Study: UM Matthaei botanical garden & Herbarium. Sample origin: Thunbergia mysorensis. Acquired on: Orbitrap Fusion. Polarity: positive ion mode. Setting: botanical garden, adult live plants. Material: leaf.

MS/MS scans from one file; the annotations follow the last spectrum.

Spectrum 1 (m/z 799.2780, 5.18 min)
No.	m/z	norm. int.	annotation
1	72.892	51
2	78.039	42
3	148.132	45
4	177.917	49
5	201.036	126	C6H10NaO6+
6	203.052	187	C6H12NaO6+
7	241.906	51
8	286.081	46	C14H15NaO5+•
9	410.132	129	C30H18O2+•
10	440.146	113	C24H24O8+•
11	589.202	146
12	746.918	64
13	799.276	999	C38H48NaO17+ (precursor)
Spectrum 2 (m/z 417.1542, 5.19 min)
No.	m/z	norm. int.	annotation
1	88.008	18
2	88.046	21
3	114.971	23
4	131.050	22
5	164.977	20
6	167.070	999	C9H11O3+
7	173.059	137	C11H9O2+
8	181.049	557	C9H9O4+
9	191.070	447	C11H11O3+
10	194.020	22
11	205.086	61	C12H13O3+
12	219.100	22
13	220.870	20
14	233.081	190	C13H13O4+ (C9H12O4 lost)
15	235.096	96	C13H15O4+ (C9H10O4 lost)
16	237.835	20
17	247.177	23
18	263.089	22
19	325.107	21
20	387.144	192	C21H23O7+ (CH2O lost)
21	417.153	418	C22H25O8+ (precursor)
Spectrum 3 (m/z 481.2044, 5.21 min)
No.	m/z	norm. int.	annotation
1	122.946	44
2	221.234	52
3	233.151	134	C13H22NaO2+
4	271.040	48
5	289.053	97	C9H14NaO9+ (C13H20O lost)
6	395.202	95
7	437.214	500	C21H34NaO8+ (CO2 lost)
8	463.194	62	C22H32NaO9+ (H2O lost)
9	481.204	999	C22H34NaO10+ (precursor)
Spectrum 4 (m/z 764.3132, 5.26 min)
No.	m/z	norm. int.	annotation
1	57.078	51
2	57.081	58
3	103.855	61
4	137.060	174	C8H9O2+
5	150.979	61
6	151.039	465	C8H7O3+
7	179.070	88	C10H11O3+
8	181.049	100	C9H9O4+
9	191.070	999	C11H11O3+
10	205.088	65
11	237.096	72	C9H17O7+
12	263.090	198
13	338.145	204	C13H24NO9+
14	355.117	80	C20H19O6+
15	356.698	70
16	387.143	425	C21H23O7+
17	446.856	72
18	745.661	94
Spectrum 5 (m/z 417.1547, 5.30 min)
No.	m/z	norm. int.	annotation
1	81.899	23
2	167.070	999	C9H11O3+
3	173.060	144	C11H9O2+
4	181.049	479	C9H9O4+
5	191.070	339	C11H11O3+
6	205.086	71	C12H13O3+
7	233.081	162	C13H13O4+ (C9H12O4 lost)
8	235.097	104	C13H15O4+ (C9H10O4 lost)
9	338.173	38
10	338.208	53
11	387.143	244	C21H23O7+ (CH2O lost)
12	417.153	355	C22H25O8+ (precursor)

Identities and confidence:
1 (799.2780): Likely formula C38H48O17 ([M+Na]+, ion C38H48NaO17+). Likely class: Lignan glycosides. (p = 0.92)
2 (417.1542): Ion formula C22H25O8+; adduct and structure open. Likely class: Furanoid lignans.
3 (481.2044): Likely formula C22H34O10 ([M+Na]+, ion C22H34NaO10+). (p = 0.93).
Ranked candidates for C22H34O10 [M+Na]+: CC1=CC(=O)CC(C)(C)C1CCC(C)OC1OC(COC(=O)CC(=O)O)C(O)C(O)C1O 35%; not listed 65%
4 (764.3132): Ion formula C37H50NO16+; adduct and structure open. Likely class: Lignan glycosides. (p = 0.98)
5 (417.1547): Ion formula C22H25O8+; adduct and structure open. Likely class: Furanoid lignans.
